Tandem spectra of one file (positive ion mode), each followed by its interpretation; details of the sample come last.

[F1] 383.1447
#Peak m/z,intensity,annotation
111.0443,594,C6H7O2+
229.0979,566,C13H13N2O2+
261.1227,534,
273.0864,635,C14H13N2O4+
275.1028,1052,C14H15N2O4+
291.0976,1196,C14H15N2O5+
305.1150,1058,
319.0927,1691,C15H15N2O6+
319.1289,797,C16H19N2O5+
320.1149,928,
323.1227,804,
333.1082,1234,C16H17N2O6+
337.1410,608,
347.1208,891,
348.1107,883,
351.1190,7183,C16H19N2O7+
351.1544,549,
365.1341,3726,C17H21N2O7+
365.1721,684,
366.1170,1539,
366.1599,874,
383.1446,10000,C17H23N2O8+ (precursor)
Annotation: C17H23N2O8+; most likely C17H22N2O8 as [M+H]+. No structure assigned. RT = 3.6 min

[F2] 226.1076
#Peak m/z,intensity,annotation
81.0700,441,C6H9+
84.0811,892,C5H10N+
93.0702,202,
109.0649,317,
124.0758,370,
137.0598,6919,C8H9O2+
138.0916,373,
152.0706,244,
152.1072,221,
152.1434,356,
156.1021,237,
163.0762,203,
165.0547,392,
166.0864,1331,C9H12NO2+
180.1017,910,C10H14NO2+
191.0700,260,
194.0445,205,
194.0809,501,C10H12NO3+
208.0633,274,
208.0971,10000,C11H14NO3+
209.0805,1153,C11H13O4+
226.1077,9634,C11H16NO4+ (precursor)
Annotation: C11H16NO4+; most likely C11H15NO4 as [M+H]+. No structure assigned. RT = 3.6 min

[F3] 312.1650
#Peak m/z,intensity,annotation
93.0336,2292,C6H5O+
111.0442,2180,C6H7O2+
121.0285,2690,C7H5O2+
125.0599,1454,C7H9O2+
127.0391,3730,C6H7O3+
139.0392,5264,C7H7O3+
153.0547,4392,C8H9O3+
169.0499,1609,C8H9O4+
171.0656,4475,C8H11O4+
181.0495,3933,C9H9O4+
195.0654,2048,C10H11O4+
200.1284,1652,C10H18NO3+
213.0757,10000,C10H13O5+
227.0904,1853,
231.0855,4993,
245.1023,4241,C11H17O6+
248.1293,1356,
266.1384,1846,
294.0980,2374,
294.1342,3630,
294.2051,1504,
295.1249,3020,
Annotation: C12H26NO8+; most likely C12H22O8 as [M+NH4]+. No structure assigned. RT = 3.6 min

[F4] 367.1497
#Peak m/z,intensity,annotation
83.0495,951,C5H7O+
87.0443,963,C4H7O2+
89.0599,967,C4H9O2+
111.0442,1187,C6H7O2+
124.0759,919,C7H10NO+
164.0709,950,C9H10NO2+
289.1193,1894,C15H17N2O4+
293.1133,931,C14H17N2O5+
303.1320,1176,C13H21NO7+•
304.1179,1069,C16H18NO5+
307.1291,1686,C15H19N2O5+
317.1137,1613,C16H17N2O5+
321.1446,1742,C16H21N2O5+
331.1271,1530,
332.1156,1744,
335.1248,3479,C16H19N2O6+
349.1010,1010,
349.1394,5891,C17H21N2O6+
349.1785,1324,
350.1239,2851,C17H20NO7+
350.1659,1060,
367.1501,10000,C17H23N2O7+ (precursor)
Annotation: Composition C17H23N2O7+; not identified further. RT = 3.7 min

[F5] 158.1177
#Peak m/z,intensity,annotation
79.0550,71,C6H7+
81.0701,1211,C6H9+
84.0446,136,C4H6NO+
95.0856,1029,C7H11+
97.0080,95,
97.1013,141,C7H13+
98.0604,115,C5H8NO+
98.0687,53,
98.0966,388,C6H12N+
99.0804,180,C6H11O+
102.0916,55,C5H12NO+
106.9922,223,
112.0761,73,C6H10NO+
112.0839,51,
122.0970,58,C8H12N+
123.0806,296,C8H11O+
125.0026,212,
140.1071,942,C8H14NO+
141.0910,307,C8H13O2+
158.1177,10000,C8H16NO2+ (precursor)
Annotation: Composition C8H16NO2+; not identified further. RT = 3.8 min

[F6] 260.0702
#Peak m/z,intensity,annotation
95.0605,2595,C5H7N2+
102.0551,496,C4H8NO2+
109.0650,362,C7H9O+
109.0761,723,C6H9N2+
111.0554,2114,C5H7N2O+
135.0796,346,
136.0871,393,C7H10N3+
141.0912,410,C8H13O2+
149.0964,643,
152.0822,1117,C7H10N3O+
179.1069,359,
189.0907,448,
200.0490,6465,C7H10N3O2S+
207.1021,646,
207.1383,701,
225.0774,390,
225.1134,647,
225.1487,1281,
243.0871,359,
243.1236,409,
243.1599,462,
260.0704,10000,C9H14N3O4S+ (precursor)
Annotation: C9H14N3O4S+; most likely C9H13N3O4S as [M+H]+. No structure assigned. Class: Carboxylic acids and derivatives. RT = 3.8 min

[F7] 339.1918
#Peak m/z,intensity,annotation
124.0760,113,
203.1189,105,
233.1310,88,
234.1137,161,C13H16NO3+
251.1394,2664,C13H19N2O3+
261.1223,130,
262.1069,95,
264.1471,142,
265.1550,759,C14H21N2O3+
279.1343,125,
289.1194,87,
293.1496,310,C15H21N2O4+
294.1307,91,
303.1306,111,
304.1167,91,
307.1292,303,
309.1450,622,C15H21N2O5+
321.1064,113,
321.1443,384,
322.1282,286,
324.1685,3188,C16H24N2O5+•
339.1923,10000,C17H27N2O5+ (precursor)
Annotation: Tentative composition C17H27N2O5+. RT = 4.0 min

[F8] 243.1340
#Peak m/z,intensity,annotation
84.0446,4417,C4H6NO+
86.0966,1455,C5H12N+
109.0648,258,
111.0441,267,
123.0806,341,
125.0600,503,C7H9O2+
132.1021,4849,C6H14NO2+
138.0915,781,C8H12NO+
139.0755,257,
149.0598,317,
151.0754,320,
155.1181,704,C8H15N2O+
165.0549,333,
167.0706,559,C9H11O3+
179.1069,293,
183.1131,10000,C9H15N2O2+
185.0810,795,C9H13O4+
197.1292,1127,C10H17N2O2+
207.1025,279,
211.1079,559,C10H15N2O3+
225.0772,278,
243.1355,1012,C11H19N2O4+ (precursor)
Annotation: Composition C11H19N2O4+; not identified further. Class: Carboxylic acids and derivatives. RT = 4.2 min

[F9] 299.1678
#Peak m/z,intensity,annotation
81.0702,1864,C6H9+
93.0700,1469,C7H9+
95.0857,1931,C7H11+
105.0699,753,C8H9+
107.0857,1436,C8H11+
121.0651,724,C8H9O+
121.1013,887,C9H13+
123.1170,1501,C9H15+
131.0163,1083,C5H7O2S+
131.0856,899,C10H11+
135.0808,688,C9H11O+
143.0165,1340,C6H7O2S+
145.1013,676,C11H13+
149.1326,712,C11H17+
151.0757,620,C9H11O2+
163.0757,1223,C10H11O2+
163.1482,612,C12H19+
173.1327,2800,C13H17+
177.0915,563,C11H13O2+
187.1483,920,C14H19+
233.1541,751,C15H21O2+
299.1681,10000,C16H27O3S+ (precursor)
Annotation: Tentative composition C16H27O3S+. RT = 4.2 min

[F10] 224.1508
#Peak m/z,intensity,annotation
86.0351,875,
126.0663,1174,C5H8N3O+
168.0882,10000,C6H10N5O+
224.1507,4922,C10H18N5O+ (precursor)
Annotation: C10H18N5O+; most likely C10H17N5O as [M+H]+. No structure assigned. Class: Triazines. RT = 4.2 min.
Structure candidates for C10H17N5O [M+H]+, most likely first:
  CC(C)(C)Nc1nc(NC2CC2)nc(=O)[nH]1 49%
  C=CCOc1nc(N)nc(NC(C)(C)C)n1 (in silico) 4%
  other 47%

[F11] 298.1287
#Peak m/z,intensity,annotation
105.0701,1370,C8H9+
107.0857,1730,C8H11+
117.0548,1846,C5H9O3+
165.0912,5559,C10H13O2+
192.1018,2761,C11H14NO2+
193.0864,1229,C11H13O3+
198.1123,1171,C10H16NO3+
202.0856,1042,C12H12NO2+
220.0970,2980,C12H14NO3+
224.1644,1607,
234.1125,1524,C13H16NO3+
238.1065,2010,
252.1233,10000,C13H18NO4+
263.0933,1175,
263.1280,1290,
266.1016,2633,
266.1745,1190,
280.1180,7443,C14H18NO5+
280.2227,1011,
281.1025,1496,C14H17O6+
281.1399,1587,
298.1275,5041,C14H20NO6+ (precursor)
Annotation: C14H20NO6+; most likely C14H19NO6 as [M+H]+. No structure assigned. RT = 4.3 min

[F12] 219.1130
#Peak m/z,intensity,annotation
132.0808,425,C9H10N+
159.0919,7935,C10H11N2+
160.0759,10000,C10H10NO+
177.1024,4023,C10H13N2O+
201.1024,2006,C12H13N2O+
219.1135,2026,C12H15N2O2+ (precursor)
Annotation: C12H15N2O2+; most likely C12H14N2O2 as [M+H]+. No structure assigned. Class: Indoles and derivatives. RT = 4.4 min.
Structure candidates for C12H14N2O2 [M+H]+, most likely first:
  N-Acetylserotonin, CC(=O)NCCc1c[nH]c2ccc(O)cc12 11%
  3a-acetoxyl-1,2,3,3a,8,8a-hexahydropyrrolo-[2,3-b]indol, CC(=O)OC12CCNC1Nc1ccccc12 3%
  other 86%

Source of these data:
Source given for the study: environmental samples
Preparation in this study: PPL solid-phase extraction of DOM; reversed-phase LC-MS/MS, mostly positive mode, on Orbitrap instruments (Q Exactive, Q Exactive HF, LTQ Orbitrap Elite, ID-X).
Method: laboratory 1
Material: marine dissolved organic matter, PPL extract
Extract: PPL solid-phase extraction
Project: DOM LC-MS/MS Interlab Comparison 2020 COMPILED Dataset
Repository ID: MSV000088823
